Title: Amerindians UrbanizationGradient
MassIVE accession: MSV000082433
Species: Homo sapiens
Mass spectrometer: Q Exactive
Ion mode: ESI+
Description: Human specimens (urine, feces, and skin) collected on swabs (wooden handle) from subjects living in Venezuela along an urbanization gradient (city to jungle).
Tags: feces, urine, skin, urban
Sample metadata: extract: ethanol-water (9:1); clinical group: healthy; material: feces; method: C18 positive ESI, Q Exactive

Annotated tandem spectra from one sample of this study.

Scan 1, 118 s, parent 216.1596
216.160 54 precursor
198.149 100 C11H20NO2+
188.071 22
180.138 36 C11H18NO+
170.060 9
162.128 8 C11H16N+
153.127 10 C10H17O+
152.143 7 C10H18N+
135.117 11
127.075 7 C7H11O2+
125.096 7 C8H13O+
102.055 68 C4H8NO2+
95.086 8 C7H11+
93.070 6 C7H9+
85.065 9 C5H9O+
84.045 10 C4H6NO+
81.070 9 C6H9+
70.065 10 C4H8N+
ID: Ion C11H22NO3+, likely [M+H]+ of C11H21NO3; structure open.

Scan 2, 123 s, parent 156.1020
156.102 100 precursor
139.075 11 C8H11O2+
138.091 16 C8H12NO+
126.091 13 C7H12NO+
116.107 7
111.081 13 C7H11O+
110.097 9 C7H12N+
110.071 14
110.060 10 C6H8NO+
109.101 6
97.065 20 C6H9O+
95.086 33 C7H11+
93.070 10 C7H9+
81.070 6 C6H9+
71.049 9 C4H7O+
69.070 29 C5H9+
67.055 10 C5H7+
55.055 6 C4H7+
ID: Ion formula C8H14NO2+; adduct and structure open.

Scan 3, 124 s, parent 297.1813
297.182 100 precursor
279.170 5 C15H23N2O3+
237.075 4
197.129 2 C10H17N2O2+
180.102 4 C10H14NO2+
166.086 6 C9H12NO2+
141.066 40 C6H9N2O2+
120.081 6 C8H10N+
116.070 2 C5H10NO2+
104.053 37
86.097 3 C5H12N+
84.081 6 C5H10N+
72.081 3 C4H10N+
70.065 4 C4H8N+
69.070 2 C5H9+
61.011 4
56.050 14 C3H6N+
55.055 3 C4H7+
ID: Ion formula C15H25N2O4+; adduct and structure open.

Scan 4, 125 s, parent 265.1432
265.143 100 precursor
247.132 13 C15H19O3+
229.122 11 C15H17O2+
211.112 11 C15H15O+
193.086 63 C11H13O3+
189.091 14 C12H13O2+
187.112 21 C13H15O+
175.075 44 C11H11O2+
159.117 23 C12H15+
159.081 22 C11H11O+
147.080 29 C10H11O+
145.101 18 C11H13+
133.065 15 C9H9O+
131.086 13 C10H11+
119.086 19 C9H11+
111.044 50 C6H7O2+
105.070 19 C8H9+
95.049 20 C6H7O+
ID: Ion formula C15H21O4+; adduct and structure open.

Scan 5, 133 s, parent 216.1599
216.160 100 precursor
198.149 33 C11H20NO2+
180.138 85 C11H18NO+
170.118 8 C9H16NO2+
153.091 7 C9H13O2+
152.143 15 C10H18N+
143.118 7
141.055 14
137.133 8 C10H17+
126.091 39 C7H12NO+
105.070 6 C8H9+
95.086 17 C7H11+
95.049 6 C6H7O+
86.097 8 C5H12N+
83.086 25 C6H11+
82.065 8 C5H8N+
81.070 7 C6H9+
55.055 13 C4H7+
ID: Ion formula C11H22NO3+; adduct and structure open.

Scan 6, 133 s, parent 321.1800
321.181 96 precursor
303.170 38 C17H23N2O3+
261.160 9 C15H21N2O2+
243.149 15 C15H19N2O+
232.109 16 C14H16O3+•
196.096 15 C10H14NO3+
182.081 27 C9H12NO3+
180.102 100 C10H14NO2+
178.086 12 C10H12NO2+
168.066 8 C8H10NO3+
166.086 48 C9H12NO2+
164.071 39 C9H10NO2+
150.055 40 C8H8NO2+
136.076 82 C8H10NO+
124.076 15 C7H10NO+
122.060 32 C7H8NO+
108.081 11 C7H10N+
84.081 9 C5H10N+
ID: Ion formula probably C17H25N2O4+.

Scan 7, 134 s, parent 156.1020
156.102 100 precursor
139.075 10 C8H11O2+
138.091 15 C8H12NO+
126.091 12 C7H12NO+
111.081 9 C7H11O+
110.096 9 C7H12N+
110.071 10
110.060 10 C6H8NO+
109.065 4 C7H9O+
98.096 5 C6H12N+
97.065 17 C6H9O+
95.086 21 C7H11+
93.070 9 C7H9+
83.086 8 C6H11+
71.049 3 C4H7O+
69.070 27 C5H9+
67.055 6 C5H7+
55.055 6 C4H7+
ID: Ion formula C8H14NO2+; adduct and structure open.

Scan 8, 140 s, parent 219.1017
219.101 100 precursor
201.091 39 C13H13O2+
191.106 9 C12H15O2+
190.094 5
189.091 98 C12H13O2+
186.068 10 C12H10O2+•
175.075 12 C11H11O2+
174.068 38 C11H10O2+•
170.072 5
169.065 11 C12H9O+
161.096 5 C11H13O+
159.117 6
159.081 30 C11H11O+
158.073 7
157.065 16 C11H9O+
141.070 15 C11H9+
131.086 26 C10H11+
129.070 14 C10H9+
ID: Ion formula C13H15O3+; adduct and structure open.

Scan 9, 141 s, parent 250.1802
250.180 100 precursor
232.097 1
189.091 1
187.075 2
180.102 1
159.081 2
151.131 3
150.128 67 C10H16N+
131.085 2
126.091 1
107.049 1
101.060 27 C5H9O2+
98.060 2
84.081 1
83.086 1
83.049 8 C5H7O+
59.050 5 C3H7O+
55.055 17 C4H7+
ID: Ion formula C15H24NO2+; adduct and structure open.

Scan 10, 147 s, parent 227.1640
209.153 32 C13H21O2+
191.143 17 C13H19O+
173.132 13 C13H17+
169.122 12 C10H17O2+
151.112 62 C10H15O+
149.132 14 C11H17+
133.101 15 C10H13+
127.112 29 C8H15O+
127.075 12 C7H11O2+
123.080 34 C8H11O+
121.101 14
109.101 100 C8H13+
107.085 12 C8H11+
99.080 24
99.044 18 C5H7O2+
95.085 10 C7H11+
93.070 13 C7H9+
71.049 24 C4H7O+
ID: Level 3: related to the [M+H]+ ion of 7-methylidene-10-oxo-4-propan-2-ylundec-5-enoic acid, C=C(C=CC(CCC(=O)O)C(C)C)CCC(C)=O, with -C2H2 (-26.0157 Da). So [M+H]+ of C13H22O3. Treat the relationship as a lead only.

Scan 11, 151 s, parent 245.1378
245.138 48 precursor
227.128 20 C12H19O4+
191.106 6 C12H15O2+
189.112 70 C9H17O4+
171.102 14 C9H15O3+
153.091 7 C9H13O2+
135.080 10 C9H11O+
125.096 100 C8H13O+
107.086 22 C8H11+
97.101 84 C7H13+
93.070 6 C7H9+
86.097 19
83.086 25 C6H11+
81.070 10 C6H9+
79.054 8 C6H7+
67.055 15 C5H7+
57.034 16 C3H5O+
55.055 23 C4H7+
ID: Best formula C12H20O5 as [M+H]+; not identified further.

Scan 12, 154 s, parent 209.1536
209.153 36 precursor
191.143 21 C13H19O+
173.132 22 C13H17+
153.091 17 C9H13O2+
151.112 98 C10H15O+
149.133 19 C11H17+
135.080 17 C9H11O+
133.101 48 C10H13+
131.086 17 C10H11+
123.080 100 C8H11O+
121.101 21
109.101 30 C8H13+
107.086 22 C8H11+
99.080 18 C6H11O+
99.044 52 C5H7O2+
93.070 24 C7H9+
85.065 20 C5H9O+
71.049 47 C4H7O+
ID: Ion formula C13H21O2+; adduct and structure open.

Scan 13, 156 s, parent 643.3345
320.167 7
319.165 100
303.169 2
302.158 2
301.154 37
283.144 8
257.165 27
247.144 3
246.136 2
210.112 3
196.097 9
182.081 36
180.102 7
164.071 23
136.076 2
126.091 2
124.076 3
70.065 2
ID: Unassigned.

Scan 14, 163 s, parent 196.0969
196.097 100 precursor
168.102 5 C9H14NO2+
151.039 1
150.091 5 C9H12NO+
137.083 2
136.076 10 C8H10NO+
135.117 1
133.101 1
109.101 1
109.084 2
108.081 80 C7H10N+
107.086 1
93.070 1
81.070 1
55.018 2
ID: Ion formula C10H14NO3+; adduct and structure open.

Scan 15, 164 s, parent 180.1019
180.102 100 precursor
162.091 6 C10H12NO+
162.063 2
161.060 5
148.047 2
147.044 9
138.091 14 C8H12NO+
136.112 3 C9H14N+
134.096 2 C9H12N+
133.065 2 C9H9O+
123.044 6 C7H7O2+
121.089 8
120.081 13 C8H10N+
119.049 3 C8H7O+
110.096 2 C7H12N+
105.070 2 C8H9+
91.054 2 C7H7+
55.018 3 C3H3O+
ID: Ion formula C10H14NO2+; adduct and structure open.

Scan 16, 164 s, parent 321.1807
321.178 5 precursor
303.170 15 C17H23N2O3+
275.175 4
261.160 12 C15H21N2O2+
233.165 7 C14H21N2O+
216.102 3
197.100 4
196.097 100 C10H14NO3+
180.102 25 C10H14NO2+
168.102 10 C9H14NO2+
166.086 4 C9H12NO2+
150.092 4
136.076 8 C8H10NO+
126.091 16 C7H12NO+
124.076 4 C7H10NO+
108.081 29 C7H10N+
83.086 10 C6H11+
55.055 5 C4H7+
ID: Ion formula probably C17H25N2O4+.

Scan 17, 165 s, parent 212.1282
212.129 46 precursor
194.118 57 C11H16NO2+
179.149 7
166.123 30 C10H16NO+
165.151 17
152.107 10 C9H14NO+
138.128 14 C9H16N+
135.117 8
126.091 100 C7H12NO+
124.112 12 C8H14N+
109.101 8 C8H13+
107.086 8 C8H11+
98.060 8 C5H8NO+
97.101 10 C7H13+
93.070 7 C7H9+
83.086 69 C6H11+
81.070 7 C6H9+
55.055 33 C4H7+
ID: Ion formula C11H18NO3+; adduct and structure open.

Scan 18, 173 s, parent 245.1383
245.138 100 precursor
227.128 37 C12H19O4+
194.118 12
181.122 17 C11H17O2+
163.112 48 C11H15O+
145.101 18 C11H13+
139.112 51 C9H15O+
135.117 28
121.101 94
121.089 30
119.086 12 C9H11+
111.117 17 C8H15+
107.086 11 C8H11+
95.086 13 C7H11+
93.070 21 C7H9+
81.070 15 C6H9+
79.054 18 C6H7+
69.070 12 C5H9+
ID: Ion C12H21O5+, likely [M+H]+ of C12H20O5; structure open.
Candidates for C12H20O5 [M+H]+, with the chance of each: 0.09 Pandangolide 1a, CC1CCCCCC(O)C(=O)C(O)CC(=O)O1; 0.05 6-[5-(carboxymethyl)oxolan-2-yl]hexanoic acid, O=C(O)CCCCCC1CCC(CC(=O)O)O1; 0.03 O=C(O)CCCCCCCC1OC(=O)CC1O; 0.83 other

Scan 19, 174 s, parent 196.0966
196.097 100 precursor
178.122 1
168.102 6 C9H14NO2+
150.091 5 C9H12NO+
149.096 1
137.083 2
136.076 11 C8H10NO+
135.117 1
131.085 1
121.101 1
109.084 2
108.081 80 C7H10N+
107.086 1
95.086 1
93.070 2
81.070 2
79.055 1
55.018 2
ID: Ion formula C10H14NO3+; adduct and structure open. Possibly formed in the source.

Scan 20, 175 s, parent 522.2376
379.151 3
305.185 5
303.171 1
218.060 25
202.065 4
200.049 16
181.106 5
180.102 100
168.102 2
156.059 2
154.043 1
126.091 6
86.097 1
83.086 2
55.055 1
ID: No annotation.

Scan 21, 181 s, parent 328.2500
328.249 72 precursor
310.237 81 C18H32NO3+
293.209 42 C18H29O3+
292.227 33 C18H30NO2+
275.200 41 C18H27O2+
214.144 68 C11H20NO3+
196.133 50 C11H18NO2+
142.123 59 C8H16NO+
126.091 44 C7H12NO+
125.096 100 C8H13O+
123.081 37 C8H11O+
123.044 43 C7H7O2+
107.086 65 C8H11+
95.086 52 C7H11+
93.070 45 C7H9+
83.086 49 C6H11+
81.070 60 C6H9+
59.050 44 C3H7O+
ID: Ion formula C18H34NO4+; adduct and structure open.

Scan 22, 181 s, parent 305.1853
305.186 7 precursor
258.111 2
245.165 10 C15H21N2O+
181.105 5
180.102 100 C10H14NO2+
168.102 3
166.087 15 C9H12NO2+
162.091 1
138.091 11 C8H12NO+
126.091 4 C7H12NO+
124.076 4 C7H10NO+
121.089 1
120.081 2
110.097 1
108.081 3
95.086 4
83.086 3
55.055 1
ID: Ion formula C17H25N2O3+; adduct and structure open.

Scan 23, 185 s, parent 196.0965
196.097 100 precursor
178.086 5 C10H12NO2+
168.102 9 C9H14NO2+
151.039 2
150.091 14 C9H12NO+
137.083 2
136.076 22 C8H10NO+
135.117 3
133.101 2
109.084 2
108.081 90 C7H10N+
107.086 2
99.044 2
95.086 2
93.070 2
81.070 3
67.055 1
55.018 2
ID: Ion formula C10H14NO3+; adduct and structure open.

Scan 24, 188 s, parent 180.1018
180.102 100 precursor
162.091 6 C10H12NO+
138.091 14 C8H12NO+
136.112 3 C9H14N+
134.096 2 C9H12N+
121.089 7
120.081 11 C8H10N+
110.097 2 C7H12N+
107.073 1
56.965 1
ID: Ion formula C10H14NO2+; adduct and structure open.

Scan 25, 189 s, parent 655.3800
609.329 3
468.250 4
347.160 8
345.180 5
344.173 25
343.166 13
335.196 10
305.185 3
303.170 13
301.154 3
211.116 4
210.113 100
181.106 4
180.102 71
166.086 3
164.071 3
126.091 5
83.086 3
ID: No confident match or formula.

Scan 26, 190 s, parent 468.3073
468.304 43 precursor
422.301 3
344.197 12 C21H28O4+•
344.168 9
343.163 6
300.183 9 C15H26NO5+
285.159 8
180.102 9 C10H14NO2+
179.118 4 C10H15N2O+
157.061 3
156.077 100 C6H10N3O2+
141.066 4
126.091 3
110.071 65 C5H8N3+
109.101 3
95.060 4
83.086 4
81.070 3
ID: Ion C24H42N3O6+, likely [M+H]+ of C24H41N3O6; structure open. Class: Carboxylic acids and derivatives.

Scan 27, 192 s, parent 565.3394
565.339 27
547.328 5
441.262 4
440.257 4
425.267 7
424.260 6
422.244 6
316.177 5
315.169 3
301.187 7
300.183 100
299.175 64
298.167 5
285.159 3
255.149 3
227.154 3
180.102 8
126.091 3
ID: No annotation.

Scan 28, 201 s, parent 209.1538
209.154 12 precursor
191.143 69 C13H19O+
173.132 10 C13H17+
163.112 27 C11H15O+
151.112 100 C10H15O+
145.101 23 C11H13+
135.117 35
135.080 10 C9H11O+
133.101 12 C10H13+
121.101 20
121.065 11 C8H9O+
109.101 13 C8H13+
107.086 38 C8H11+
95.086 38 C7H11+
93.070 30 C7H9+
81.070 18 C6H9+
79.054 15 C6H7+
67.055 10 C5H7+
ID: Ion formula C13H21O2+; adduct and structure open.

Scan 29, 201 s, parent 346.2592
311.221 96 C18H31O4+
293.210 54 C18H29O3+
275.200 42 C18H27O2+
222.113 22
211.169 100 C13H23O2+
193.159 65
189.127 21 C13H17O+
180.102 24 C10H14NO2+
175.148 31 C13H19+
169.122 17 C10H17O2+
155.107 34 C9H15O2+
151.112 18 C10H15O+
127.112 43 C8H15O+
125.096 26 C8H13O+
123.080 20 C8H11O+
109.101 23 C8H13+
107.086 33 C8H11+
105.070 19 C8H9+
ID: Ion formula C18H36NO5+; adduct and structure open.
